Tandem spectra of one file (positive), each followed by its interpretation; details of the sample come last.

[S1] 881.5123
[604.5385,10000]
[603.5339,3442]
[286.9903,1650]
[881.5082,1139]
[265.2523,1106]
Unknown.

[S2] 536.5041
[264.2688,10000] [C18H34N+]
[252.2689,2231] [C17H34N+]
[282.2785,1078] [C18H36NO+]
[M+H]+ of Cer 18:1;O2/16:1, C34H65NO3 (rule-based lipid annotation).

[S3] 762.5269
[577.5199,10000] [C37H69O4+ (loss of C3H8NO6P)]
[184.0728,2764]
[95.0853,615] [C7H11+]
[83.0857,507] [C6H11+]
[313.2791,497]
[374.3074,475] [C24H40NO2+]
[265.2522,403] [C18H33O+]
[M+H]+ of PS 34:1, C40H76NO10P (rule-based lipid annotation).

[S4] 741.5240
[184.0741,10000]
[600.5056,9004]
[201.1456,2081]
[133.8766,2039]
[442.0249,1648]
Not annotated.

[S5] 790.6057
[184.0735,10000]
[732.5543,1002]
Not annotated.

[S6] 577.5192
[577.5192,10000] [C37H69O4+ (precursor)]
[95.0857,2651] [C7H11+]
[81.0700,2089] [C6H9+]
[83.0856,1934] [C6H11+]
[341.3053,1630] [C21H41O3+]
[71.0857,1599] [C5H11+]
[97.1013,1564] [C7H13+]
[109.1014,1549] [C8H13+]
[57.0703,1484] [C4H9+]
[135.1168,1406] [C10H15+]
[121.1012,1388] [C9H13+]
[85.1013,1055] [C6H13+]
[69.0701,1011] [C5H9+]
[67.0544,838] [C5H7+]
[123.1169,836] [C9H15+]
[111.1171,827] [C8H15+]
[137.1332,585] [C10H17+]
[219.2114,584] [C16H27+]
[267.2688,544] [C18H35O+]
[239.2374,422] [C16H31O+]
[237.2216,421] [C16H29O+]
[111.0805,395] [C7H11O+]
[313.2744,392] [C19H37O3+]
[149.1324,384] [C11H17+]
[55.0547,370] [C4H7+]
[93.0701,366] [C7H9+]
[265.2535,349] [C18H33O+]
[151.1485,167] [C11H19+]
[107.0855,140] [C8H11+]
[139.1483,133] [C10H19+]
[247.2434,125] [C18H31+]
[163.1487,116] [C12H19+]
Composition C37H69O4+; not identified further.

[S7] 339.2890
[339.2896,10000] [C21H39O3+ (precursor)]
[97.1015,2334] [C7H13+]
[322.3204,2098]
[83.0858,2018] [C6H11+]
[121.1013,1790] [C9H13+]
[304.3089,1646]
[95.0856,1620] [C7H11+]
[69.0701,1554] [C5H9+]
[135.1171,1437] [C10H15+]
[81.0700,1350] [C6H9+]
[57.0703,1287] [C4H9+]
[109.1014,1257] [C8H13+]
[67.0546,591] [C5H7+]
[71.0858,502] [C5H11+]
[55.0547,440] [C4H7+]
[128.1076,440]
[111.1169,423] [C8H15+]
[149.1331,402] [C11H17+ (loss of C10H22O3)]
[123.1169,399] [C9H15+]
[98.1048,396]
[57.0339,389] [C3H5O+]
[251.8738,354]
[184.1714,326]
[114.0916,312]
[258.7813,303]
[84.0888,301]
[158.9754,278]
[63.0555,244]
Composition C21H39O3+; not identified further. Likely class: Glycerolipids. Possibly formed in the source.

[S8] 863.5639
[603.5355,10000] [C39H71O4+]
[184.0737,1006] [C9H12O4+•]
[265.2534,844] [C18H33O+]
[95.0856,797] [C7H11+]
[83.0856,634] [C6H11+]
[81.0700,569] [C6H9+]
C45H84O13P+; most likely C45H83O13P as [M+H]+. No structure assigned. Likely class: Glycerophospholipids.

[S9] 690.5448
[184.0734,10000] [C5H15NO4P+]
Lipid: PC O-30:1 (C38H76NO7P, [M+H]+).

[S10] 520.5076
[502.4987,10000] [C34H64NO+ (loss of H2O)]
[520.5109,7812] [C34H66NO2+ (precursor)]
[280.2633,3684] [C18H34NO+]
[264.2689,903] [C18H34N+]
[83.0857,837] [C6H11+]
[96.0529,681]
[58.9347,587]
Composition C34H66NO2+; not identified further.

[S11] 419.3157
[71.0858,10000] [C5H11+]
[149.0236,9521] [C8H5O3+]
[85.1013,5400] [C6H13+]
[57.0703,3376] [C4H9+]
[127.1484,482] [C9H19+]
The ion is best explained as C26H43O4+.

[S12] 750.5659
[184.0735,10000] [C5H15NO4P+]
Composition C40H81NO9P+; not identified further. Likely class: Glycerophospholipids.

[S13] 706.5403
[184.0735,10000] [C5H15NO4P+]
[M+H]+ of PC 30:0, C38H76NO8P.

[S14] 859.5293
[283.0191,10000] [C6H13NaO9P+]
[577.5196,1719]
[859.5294,953] [C43H81NaO13P+ (precursor)]
[207.9988,473]
[599.4993,431] [C37H68NaO4+]
C43H81NaO13P+; most likely C43H81O13P as [M+Na]+. No structure assigned. Likely class: Glycerophospholipids.

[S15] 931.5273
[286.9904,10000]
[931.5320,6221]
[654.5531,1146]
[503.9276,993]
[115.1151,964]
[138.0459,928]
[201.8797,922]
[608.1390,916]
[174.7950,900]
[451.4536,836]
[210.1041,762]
No annotation.

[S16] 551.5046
[551.5042,10000] [C35H67O4+ (precursor)]
[95.0858,2240] [C7H11+]
[83.0856,1395] [C6H11+]
[239.2366,1381] [C16H31O+]
[109.1013,1128] [C8H13+]
[85.1013,1101] [C6H13+]
[57.0702,1046] [C4H9+]
[71.0857,1000] [C5H11+]
[81.0699,945] [C6H9+]
[123.1166,864] [C9H15+]
[72.0710,589]
Composition C35H67O4+; not identified further.

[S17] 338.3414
[338.3419,10000] [C22H44NO+ (precursor)]
[321.3156,3430] [C22H41O+ (loss of NH3)]
[303.3052,2891] [C22H39+ (loss of H2O + NH3)]
[97.1013,2323] [C7H13+]
[83.0856,2054] [C6H11+]
[135.1172,1318] [C10H15+]
[69.0701,1277] [C5H9+]
[81.0699,1273] [C6H9+]
[111.1171,1234] [C8H15+]
[95.0855,1218] [C7H11+]
[114.0912,1111] [C6H12NO+]
[71.0857,999] [C5H11+]
[125.1327,969] [C9H17+]
[109.1016,957] [C8H13+]
[121.1012,907] [C9H13+]
[57.0702,895] [C4H9+]
[149.1326,835] [C11H17+ (loss of C11H27NO)]
[111.0804,797] [C7H11O+]
[123.1170,768] [C9H15+]
[128.1071,762] [C7H14NO+]
[125.0964,757] [C8H13O+]
[163.1483,756] [C12H19+ (loss of C10H25NO)]
[142.1223,526] [C8H16NO+ (loss of C14H28)]
[156.1381,343] [C9H18NO+ (loss of C13H26)]
[198.1860,336] [C12H24NO+ (loss of C10H20)]
[100.0760,328] [C5H10NO+]
[137.1330,328] [C10H17+]
[212.2007,325] [C13H26NO+ (loss of C9H18)]
[97.0650,313] [C6H9O+]
[85.1012,285] [C6H13+]
[177.1642,260] [C13H21+ (loss of C9H23NO)]
[191.1800,257]
[282.2797,236]
[219.2110,222]
[107.0856,213] [C8H11+]
[184.1699,209] [C11H22NO+ (loss of C11H22)]
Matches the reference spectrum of FA 22:1 amide: C22H43NO, ion [M+H]+. Class: fatty acid amide.

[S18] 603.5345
[603.5353,10000] [C39H71O4+ (precursor)]
[95.0856,2600] [C7H11+]
[81.0700,1859] [C6H9+]
[109.1014,1685] [C8H13+]
[83.0856,1656] [C6H11+]
[97.1013,1156] [C7H13+]
[69.0701,1111] [C5H9+]
[265.2525,1064] [C18H33O+]
[121.1014,1053] [C9H13+]
[57.0703,987] [C4H9+]
[71.0857,940] [C5H11+]
[123.1170,912] [C9H15+]
[135.1169,864] [C10H15+]
[85.1013,659] [C6H13+]
[239.2368,585] [C16H31O+]
[149.1323,559] [C11H17+]
[111.1171,511] [C8H15+]
[93.0700,478] [C7H9+]
[107.0856,408] [C8H11+]
[137.1324,357] [C10H17+]
[247.2418,344] [C18H31+]
[291.2688,260] [C20H35O+]
[55.0547,254] [C4H7+]
[165.1642,220] [C12H21+]
[151.1482,220] [C11H19+]
[79.0543,207] [C6H7+]
[125.1327,188] [C9H17+]
[163.1485,184] [C12H19+]
[139.1124,167] [C9H15O+]
Composition C39H71O4+; not identified further. Likely class: Glycerolipids.

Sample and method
Organism or sample type: Homo sapiens
Instrument: Thermo Q Exactive Orbitrap
Extract: butanol-methanol 1:1
Material: prostate cancer cells
Strain: 22Rv1
Genotype: wild type control
Run details: chromatography: Reversed phase; Acquity CSH C18 (100 x 2.1mm, 1.7um); condition: 22rv1_CTL
Dataset: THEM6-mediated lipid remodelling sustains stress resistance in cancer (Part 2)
